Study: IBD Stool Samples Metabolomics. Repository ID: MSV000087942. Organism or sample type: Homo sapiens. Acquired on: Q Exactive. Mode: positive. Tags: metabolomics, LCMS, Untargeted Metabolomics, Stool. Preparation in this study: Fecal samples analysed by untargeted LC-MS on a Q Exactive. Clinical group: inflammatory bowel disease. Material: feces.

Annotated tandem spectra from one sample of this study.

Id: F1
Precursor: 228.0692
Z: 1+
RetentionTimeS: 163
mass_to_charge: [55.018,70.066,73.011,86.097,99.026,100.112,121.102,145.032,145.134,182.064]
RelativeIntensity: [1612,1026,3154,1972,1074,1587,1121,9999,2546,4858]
ion: ["C3H3O+","C4H8N+","C3H5S+",null,"C5H7S+",null,"C9H13+","C6H9O2S+",null,"C9H12NOS+"]
Result: Ion formula probably C10H14NO3S+. (p = 0.74).
Possible structures for C10H13NO3S [M+H]+ (probability): C=CCSCC(NC(=O)C#CC)C(=O)O (in silico) (0.11) | other (0.89)

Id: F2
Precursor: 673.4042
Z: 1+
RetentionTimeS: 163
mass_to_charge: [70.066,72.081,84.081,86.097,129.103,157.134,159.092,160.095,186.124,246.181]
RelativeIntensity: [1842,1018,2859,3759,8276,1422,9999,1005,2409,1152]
ion: ["C4H8N+","C4H10N+","C5H10N+","C5H12N+","C6H13N2O+","C8H17N2O+","C10H11N2+",null,"C8H16N3O2+","C11H24N3O3+"]
Result: C33H53N8O7+; most likely C33H52N8O7 as [M+H]+. No structure assigned. (p = 0.99)

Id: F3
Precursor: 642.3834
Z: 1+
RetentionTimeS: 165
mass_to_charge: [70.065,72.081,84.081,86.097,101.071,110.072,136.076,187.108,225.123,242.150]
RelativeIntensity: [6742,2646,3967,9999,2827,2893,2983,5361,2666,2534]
ion: ["C4H8N+","C4H10N+","C5H10N+","C5H12N+","C4H9N2O+","C5H8N3+","C8H10NO+","C8H15N2O3+","C11H17N2O3+","C11H20N3O3+"]
Result: C29H52N7O9+; most likely C29H51N7O9 as [M+H]+. No structure assigned. Likely class: Carboxylic acids and derivatives. (p = 0.95)

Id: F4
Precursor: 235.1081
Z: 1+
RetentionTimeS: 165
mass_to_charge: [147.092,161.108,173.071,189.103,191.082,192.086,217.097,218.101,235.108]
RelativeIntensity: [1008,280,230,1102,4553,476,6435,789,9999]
ion: ["C9H11N2+","C10H13N2+",null,"C11H13N2O+","C10H11N2O2+",null,"C12H13N2O2+",null,"C12H15N2O3+ (precursor)"]
Result: The ion is C12H15N2O3+. (p = 1.00)

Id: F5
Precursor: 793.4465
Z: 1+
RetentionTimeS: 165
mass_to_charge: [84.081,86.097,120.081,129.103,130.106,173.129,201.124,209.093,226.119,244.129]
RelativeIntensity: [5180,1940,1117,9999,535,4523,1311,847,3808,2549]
ion: ["C5H10N+","C5H12N+","C8H10N+","C6H13N2O+",null,"C8H17N2O2+","C9H17N2O3+","C10H13N2O3+","C10H16N3O3+","C10H18N3O4+"]
Result: The ion is C37H61N8O11+. (p = 0.97)

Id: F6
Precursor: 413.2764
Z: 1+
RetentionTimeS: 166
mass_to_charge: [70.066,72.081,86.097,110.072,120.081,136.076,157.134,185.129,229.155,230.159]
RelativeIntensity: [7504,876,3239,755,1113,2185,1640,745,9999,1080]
ion: ["C4H8N+","C4H10N+","C5H12N+","C5H8N3+","C8H10N+","C8H10NO+","C8H17N2O+","C9H17N2O2+","C11H21N2O3+",null]
Result: C20H37N4O5+; most likely C20H36N4O5 as [M+H]+. No structure assigned. (p = 0.98)

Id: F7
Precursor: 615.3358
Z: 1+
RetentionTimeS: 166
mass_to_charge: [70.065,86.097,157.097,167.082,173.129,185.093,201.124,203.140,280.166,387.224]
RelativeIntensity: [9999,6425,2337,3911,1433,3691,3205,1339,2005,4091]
ion: ["C4H8N+","C5H12N+","C7H13N2O2+","C8H11N2O2+","C8H17N2O2+","C8H13N2O3+","C9H17N2O3+","C9H19N2O3+","C14H22N3O3+",null]
Result: C27H47N6O10+; most likely C27H46N6O10 as [M+H]+. No structure assigned. (p = 0.98)

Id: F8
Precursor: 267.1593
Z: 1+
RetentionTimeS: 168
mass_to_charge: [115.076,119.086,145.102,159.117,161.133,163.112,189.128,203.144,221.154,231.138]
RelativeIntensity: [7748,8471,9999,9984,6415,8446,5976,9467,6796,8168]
ion: ["C6H11O2+","C9H11+","C11H13+","C12H15+","C12H17+","C11H15O+","C13H17O+","C14H19O+","C14H21O2+","C15H19O2+"]
Result: The ion is C15H23O4+. (p = 1.00)

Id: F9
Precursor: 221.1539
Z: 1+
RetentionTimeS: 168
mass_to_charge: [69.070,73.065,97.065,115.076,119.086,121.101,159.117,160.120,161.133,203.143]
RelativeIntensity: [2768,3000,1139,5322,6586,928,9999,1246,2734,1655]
ion: ["C5H9+","C4H9O+","C6H9O+","C6H11O2+","C9H11+","C9H13+","C12H15+",null,"C12H17+","C14H19O+"]
Result: The ion is C14H21O2+. (p = 1.00) Co-elutes with F8, which gives this ion as a fragment: possibly formed in the source.

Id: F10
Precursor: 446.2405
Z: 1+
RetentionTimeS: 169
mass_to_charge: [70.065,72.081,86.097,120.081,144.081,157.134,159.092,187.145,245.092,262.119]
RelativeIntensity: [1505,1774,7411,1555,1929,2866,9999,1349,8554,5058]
ion: ["C4H8N+","C4H10N+","C5H12N+","C8H10N+","C10H10N+","C8H17N2O+","C10H11N2+","C9H19N2O2+","C13H13N2O3+","C13H16N3O3+"]
Result: C22H32N5O5+; most likely C22H31N5O5 as [M+H]+. No structure assigned. Likely class: Polypeptides. (p = 0.97).
Possible structures for C22H31N5O5 [M+H]+ (probability): CC(C)CC(NC(=O)C(C)N)C(=O)NC(Cc1c[nH]c2ccccc12)C(=O)NCC(=O)O (in silico) (0.07) | CCC(C)C(NC(=O)C(C)N)C(=O)NC(Cc1c[nH]c2ccccc12)C(=O)NCC(=O)O (in silico) (0.03) | other (0.90)

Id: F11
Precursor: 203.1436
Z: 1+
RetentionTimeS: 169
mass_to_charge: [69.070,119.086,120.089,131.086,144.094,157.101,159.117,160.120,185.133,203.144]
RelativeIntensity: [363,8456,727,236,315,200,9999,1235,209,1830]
ion: [null,"C9H11+",null,null,null,null,"C12H15+",null,null,"C14H19O+ (precursor)"]
Result: The ion is C14H19O+. (p = 0.99)

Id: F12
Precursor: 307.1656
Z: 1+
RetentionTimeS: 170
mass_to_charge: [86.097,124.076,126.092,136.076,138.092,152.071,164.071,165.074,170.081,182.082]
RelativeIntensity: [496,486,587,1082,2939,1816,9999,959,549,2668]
ion: ["C5H12N+","C7H10NO+","C7H12NO+","C8H10NO+","C8H12NO+","C8H10NO2+","C9H10NO2+",null,"C8H12NO3+","C9H12NO3+"]
Result: The ion is C16H23N2O4+. (p = 0.99)

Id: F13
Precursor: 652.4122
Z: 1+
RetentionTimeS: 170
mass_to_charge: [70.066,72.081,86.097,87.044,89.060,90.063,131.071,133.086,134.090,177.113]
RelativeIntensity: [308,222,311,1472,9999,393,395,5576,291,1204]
ion: [null,null,null,"C4H7O2+","C4H9O2+",null,"C6H11O3+","C6H13O3+",null,"C8H17O4+"]
Result: C28H58O15, [M+NH4]+: HO-PEG14-OH or an isomer (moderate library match). OCCOCCOCCOCCOCCOCCOCCOCCOCCOCCOCCOCCOCCOCCO

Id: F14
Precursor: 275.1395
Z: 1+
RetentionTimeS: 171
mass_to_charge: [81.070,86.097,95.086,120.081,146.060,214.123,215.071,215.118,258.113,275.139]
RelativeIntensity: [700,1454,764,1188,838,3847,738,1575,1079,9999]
ion: ["C6H9+","C5H12N+","C7H11+","C8H10N+","C9H8NO+","C14H16NO+","C13H11O3+","C13H15N2O+","C15H16NO3+","C15H19N2O3+ (precursor)"]
Result: C15H19N2O3+; most likely C15H18N2O3 as [M+H]+. No structure assigned. (p = 0.76)

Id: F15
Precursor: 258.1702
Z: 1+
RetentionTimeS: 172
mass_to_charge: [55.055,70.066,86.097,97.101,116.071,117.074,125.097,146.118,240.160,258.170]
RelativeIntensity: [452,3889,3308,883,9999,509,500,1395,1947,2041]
ion: ["C4H7+","C4H8N+",null,"C7H13+","C5H10NO2+",null,"C8H13O+",null,"C13H22NO3+","C13H24NO4+ (precursor)"]
Result: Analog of 3-hydroxylauroyl proline (CCCCCCCCCC(O)CC(=O)N1CCCC1C(=O)O); mass difference -56.0626, -C4H8. Likely C13H23NO4, observed as [M+H]+. The formula is firmer than the structure.

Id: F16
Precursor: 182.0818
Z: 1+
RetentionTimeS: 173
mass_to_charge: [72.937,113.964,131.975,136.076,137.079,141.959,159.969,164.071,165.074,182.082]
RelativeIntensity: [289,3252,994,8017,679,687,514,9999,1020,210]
ion: [null,null,null,"C8H10NO+",null,null,null,"C9H10NO2+",null,"C9H12NO3+ (precursor)"]
Result: C9H12NO3+; most likely C9H11NO3 as [M+H]+. No structure assigned. (p = 0.90)

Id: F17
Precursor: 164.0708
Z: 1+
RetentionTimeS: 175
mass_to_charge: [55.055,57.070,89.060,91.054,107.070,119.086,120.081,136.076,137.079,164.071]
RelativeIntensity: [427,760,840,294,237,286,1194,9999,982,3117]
ion: ["C4H7+",null,null,null,null,null,"C8H10N+","C8H10NO+",null,"C9H10NO2+ (precursor)"]
Result: The ion is C9H10NO2+. (p = 0.95)

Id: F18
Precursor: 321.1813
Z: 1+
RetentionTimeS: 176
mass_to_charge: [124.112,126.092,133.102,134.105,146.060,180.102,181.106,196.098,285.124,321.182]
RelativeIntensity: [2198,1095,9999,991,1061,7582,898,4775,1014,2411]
ion: ["C8H14N+","C7H12NO+","C10H13+",null,"C9H8NO+","C10H14NO2+",null,"C10H14NO3+",null,"C17H25N2O4+ (precursor)"]
Result: C17H25N2O4+; most likely C17H24N2O4 as [M+H]+. No structure assigned. (p = 0.83)

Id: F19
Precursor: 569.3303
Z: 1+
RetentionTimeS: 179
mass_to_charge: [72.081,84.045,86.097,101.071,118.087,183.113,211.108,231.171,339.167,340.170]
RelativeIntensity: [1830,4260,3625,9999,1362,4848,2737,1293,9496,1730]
ion: ["C4H10N+","C4H6NO+","C5H12N+","C4H9N2O+","C5H12NO2+","C9H15N2O2+","C10H15N2O3+","C11H23N2O3+","C15H23N4O5+",null]
Result: C26H45N6O8+; most likely C26H44N6O8 as [M+H]+. No structure assigned. (p = 0.94).
Possible structures for C26H44N6O8 [M+H]+ (probability): CCC(C)C(NC(=O)C(CCC(N)=O)NC(=O)C(NC(=O)C1CCC(=O)N1)C(C)C)C(=O)NC(C(=O)O)C(C)C (in silico) (0.06) | CC(C)CC(NC(=O)C(CCC(N)=O)NC(=O)C(NC(=O)C1CCC(=O)N1)C(C)C)C(=O)NC(C(=O)O)C(C)C (in silico) (0.05) | other (0.89)

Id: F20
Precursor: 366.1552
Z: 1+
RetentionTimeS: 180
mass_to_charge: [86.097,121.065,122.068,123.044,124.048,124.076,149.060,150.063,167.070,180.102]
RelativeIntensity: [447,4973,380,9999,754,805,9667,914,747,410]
ion: [null,"C8H9O+",null,"C7H7O2+",null,null,"C9H9O2+",null,"C9H11O3+","C10H14NO2+"]
Result: C18H24NO7+; most likely C18H20O7 as [M+NH4]+. No structure assigned. (p = 0.92)

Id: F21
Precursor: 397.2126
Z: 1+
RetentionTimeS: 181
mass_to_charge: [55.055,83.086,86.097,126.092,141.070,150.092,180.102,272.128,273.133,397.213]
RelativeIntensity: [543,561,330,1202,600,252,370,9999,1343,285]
ion: ["C4H7+","C6H11+",null,"C7H12NO+","C11H9+",null,null,"C16H18NO3+",null,"C23H29N2O4+ (precursor)"]
Result: Ion formula probably C23H29N2O4+. (p = 0.67)

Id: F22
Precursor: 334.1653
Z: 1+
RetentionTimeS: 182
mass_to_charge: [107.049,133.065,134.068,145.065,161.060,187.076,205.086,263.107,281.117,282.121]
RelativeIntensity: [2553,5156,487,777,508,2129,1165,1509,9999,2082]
ion: ["C7H7O+","C9H9O+",null,"C10H9O+","C10H9O2+","C12H11O2+","C12H13O3+","C18H15O2+","C18H17O3+",null]
Result: C18H24NO5+; most likely C18H20O5 as [M+NH4]+. No structure assigned. (p = 0.98)

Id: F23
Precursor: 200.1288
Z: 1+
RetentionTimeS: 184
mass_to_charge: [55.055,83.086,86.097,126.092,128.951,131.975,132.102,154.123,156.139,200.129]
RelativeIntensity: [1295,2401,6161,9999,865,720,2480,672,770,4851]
ion: ["C4H7+","C6H11+","C5H12N+","C7H12NO+",null,null,"C6H14NO2+","C9H16NO+","C9H18NO+","C10H18NO3+ (precursor)"]
Result: The ion is C10H18NO3+. (p = 0.97)

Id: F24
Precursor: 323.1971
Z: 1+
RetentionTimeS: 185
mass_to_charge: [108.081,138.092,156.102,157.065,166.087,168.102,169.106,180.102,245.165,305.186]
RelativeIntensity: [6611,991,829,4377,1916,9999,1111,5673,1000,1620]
ion: ["C7H10N+","C8H12NO+","C8H14NO2+","C11H9O+","C9H12NO2+","C9H14NO2+",null,"C10H14NO2+","C15H21N2O+","C17H25N2O3+"]
Result: Ion formula probably C17H27N2O4+. (p = 0.64)

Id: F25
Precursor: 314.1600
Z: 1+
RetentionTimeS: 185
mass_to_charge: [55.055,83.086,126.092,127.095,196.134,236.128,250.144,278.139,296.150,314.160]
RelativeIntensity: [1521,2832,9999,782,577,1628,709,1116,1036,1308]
ion: ["C4H7+","C6H11+","C7H12NO+",null,"C11H18NO2+","C13H18NO3+","C14H20NO3+","C15H20NO4+","C15H22NO5+","C15H24NO6+ (precursor)"]
Result: The ion is C15H24NO6+. (p = 0.97)

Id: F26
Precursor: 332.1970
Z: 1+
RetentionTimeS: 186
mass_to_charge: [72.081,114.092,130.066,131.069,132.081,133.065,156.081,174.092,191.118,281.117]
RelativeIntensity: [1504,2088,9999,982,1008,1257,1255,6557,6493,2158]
ion: ["C4H10N+","C6H12NO+","C9H8N+",null,"C9H10N+","C9H9O+","C11H10N+","C11H12NO+","C11H15N2O+",null]
Result: C18H26N3O3+; most likely C18H25N3O3 as [M+H]+. No structure assigned. (p = 0.97).
Possible structures for C18H25N3O3 [M+H]+ (probability): CC(=O)NC(C(=O)NC(CO)Cc1c[nH]c2ccccc12)C(C)C (in silico) (0.19) | other (0.81)

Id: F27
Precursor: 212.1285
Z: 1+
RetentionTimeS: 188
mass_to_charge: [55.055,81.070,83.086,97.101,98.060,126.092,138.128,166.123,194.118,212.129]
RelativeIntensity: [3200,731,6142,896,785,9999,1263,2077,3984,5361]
ion: ["C4H7+","C6H9+","C6H11+","C7H13+","C5H8NO+","C7H12NO+","C9H16N+","C10H16NO+","C11H16NO2+","C11H18NO3+ (precursor)"]
Result: The ion is C11H18NO3+. (p = 1.00)

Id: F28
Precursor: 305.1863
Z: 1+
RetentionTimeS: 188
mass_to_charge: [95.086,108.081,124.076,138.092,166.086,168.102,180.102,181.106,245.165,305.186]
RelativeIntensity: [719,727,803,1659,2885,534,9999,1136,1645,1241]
ion: ["C7H11+","C7H10N+","C7H10NO+","C8H12NO+","C9H12NO2+","C9H14NO2+","C10H14NO2+",null,"C15H21N2O+","C17H25N2O3+ (precursor)"]
Result: The ion is C17H25N2O3+. (p = 0.98) Co-elutes with F24, which gives this ion as a fragment: possibly formed in the source.

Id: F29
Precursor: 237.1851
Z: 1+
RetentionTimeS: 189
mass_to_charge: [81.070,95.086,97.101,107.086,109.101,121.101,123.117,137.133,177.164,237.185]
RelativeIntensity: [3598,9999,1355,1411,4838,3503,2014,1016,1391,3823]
ion: ["C6H9+","C7H11+","C7H13+","C8H11+","C8H13+","C9H13+","C9H15+","C10H17+","C13H21+","C15H25O2+ (precursor)"]
Result: The ion is C15H25O2+. (p = 1.00)

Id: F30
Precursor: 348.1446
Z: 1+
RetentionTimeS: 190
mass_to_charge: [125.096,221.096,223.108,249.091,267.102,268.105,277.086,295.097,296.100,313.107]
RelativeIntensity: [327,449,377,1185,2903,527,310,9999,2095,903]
ion: [null,"C16H13O+",null,"C17H13O2+","C17H15O3+",null,null,"C18H15O4+",null,"C18H17O5+"]
Result: C18H22NO6+; most likely C18H18O6 as [M+NH4]+. No structure assigned. (p = 0.98).
Possible structures for C18H18O6 [M+NH4]+ (probability): O=C(O)CCc1ccc(O)c(-c2cc(CCC(=O)O)ccc2O)c1 (0.21) | 2,2-bis(3-hydroxyphenyl)hexanedioic acid, O=C(O)CCCC(C(=O)O)(c1cccc(O)c1)c1cccc(O)c1 (0.05) | other (0.74)

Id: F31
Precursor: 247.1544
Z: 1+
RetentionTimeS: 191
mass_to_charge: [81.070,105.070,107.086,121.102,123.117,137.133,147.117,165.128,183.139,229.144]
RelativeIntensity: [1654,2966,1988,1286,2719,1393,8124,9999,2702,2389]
ion: ["C6H9+","C8H9+","C8H11+","C9H13+","C9H15+","C10H17+","C11H15+","C11H17O+","C11H19O2+","C12H21O4+"]
Result: C12H23O5+; most likely C12H22O5 as [M+H]+. No structure assigned. (p = 0.95).
Possible structures for C12H22O5 [M+H]+ (probability): 3-hydroxydodecanedioic acid, O=C(O)CCCCCCCCC(O)CC(=O)O (0.30) | 6-hydroxydodecanedioic acid, O=C(O)CCCCCC(O)CCCCC(=O)O (0.08) | 5-hydroxydodecanedioic acid, O=C(O)CCCCCCC(O)CCCC(=O)O (0.05) | other (0.57)

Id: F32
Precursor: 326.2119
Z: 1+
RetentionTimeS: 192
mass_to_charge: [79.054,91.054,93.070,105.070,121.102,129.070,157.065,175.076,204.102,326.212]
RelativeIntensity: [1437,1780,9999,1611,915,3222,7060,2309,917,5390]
ion: ["C6H7+","C7H7+","C7H9+","C8H9+","C9H13+","C10H9+","C11H9O+","C11H11O2+","C12H14NO2+","C21H28NO2+ (precursor)"]
Result: The ion is C21H28NO2+. (p = 1.00)

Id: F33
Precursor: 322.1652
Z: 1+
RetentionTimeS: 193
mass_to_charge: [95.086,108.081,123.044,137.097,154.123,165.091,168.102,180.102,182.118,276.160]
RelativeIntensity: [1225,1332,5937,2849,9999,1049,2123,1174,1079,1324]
ion: ["C7H11+","C7H10N+","C7H7O2+","C9H13O+","C9H16NO+","C10H13O2+","C9H14NO2+","C10H14NO2+","C10H16NO2+","C16H22NO3+"]
Result: Ion formula probably C17H24NO5+. Another ion of the same compound would help confirm this. (p = 0.71)

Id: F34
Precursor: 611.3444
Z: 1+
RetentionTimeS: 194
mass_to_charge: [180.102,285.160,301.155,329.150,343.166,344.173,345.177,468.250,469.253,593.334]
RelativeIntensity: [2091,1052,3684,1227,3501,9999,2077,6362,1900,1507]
ion: ["C10H14NO2+","C17H21N2O2+","C17H21N2O3+","C18H21N2O4+","C19H23N2O4+","C19H24N2O4+•",null,"C26H34N3O5+",null,"C33H45N4O6+"]
Result: C33H47N4O7+; most likely C33H46N4O7 as [M+H]+. No structure assigned. (p = 0.97)

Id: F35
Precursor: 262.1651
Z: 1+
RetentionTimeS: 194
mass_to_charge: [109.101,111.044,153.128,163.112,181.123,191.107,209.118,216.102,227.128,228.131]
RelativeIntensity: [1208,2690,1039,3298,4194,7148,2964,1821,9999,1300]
ion: ["C8H13+","C6H7O2+","C10H17O+","C11H15O+","C11H17O2+","C12H15O2+","C12H17O3+",null,"C12H19O4+",null]
Result: C12H24NO5+; most likely C12H20O5 as [M+NH4]+. No structure assigned. (p = 0.99).
Possible structures for C12H20O5 [M+NH4]+ (probability): 4-Oxododecanedioic acid, O=C(O)CCCCCCCC(=O)CCC(=O)O (0.30) | 6-Oxododecanedioic acid, O=C(O)CCCCCC(=O)CCCCC(=O)O (0.04) | other (0.66)

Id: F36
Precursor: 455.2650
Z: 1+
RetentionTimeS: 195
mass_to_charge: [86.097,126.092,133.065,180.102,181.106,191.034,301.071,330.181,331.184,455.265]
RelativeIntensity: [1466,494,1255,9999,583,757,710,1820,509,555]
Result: No confident match or formula.

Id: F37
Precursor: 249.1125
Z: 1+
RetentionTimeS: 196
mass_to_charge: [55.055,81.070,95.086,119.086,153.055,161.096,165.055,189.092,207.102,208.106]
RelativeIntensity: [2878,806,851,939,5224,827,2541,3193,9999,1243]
ion: ["C4H7+","C6H9+","C7H11+","C9H11+","C8H9O3+","C11H13O+","C9H9O3+","C12H13O2+","C12H15O3+",null]
Result: The ion is C14H17O4+. (p = 1.00)

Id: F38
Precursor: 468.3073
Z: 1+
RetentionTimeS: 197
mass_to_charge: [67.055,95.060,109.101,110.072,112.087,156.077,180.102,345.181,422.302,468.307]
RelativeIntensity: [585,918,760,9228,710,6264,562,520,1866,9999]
ion: ["C5H7+","C5H7N2+","C8H13+","C5H8N3+","C5H10N3+","C6H10N3O2+","C10H14NO2+",null,"C23H40N3O4+","C24H42N3O6+ (precursor)"]
Result: C24H42N3O6+; most likely C24H41N3O6 as [M+H]+. No structure assigned. (p = 0.95)
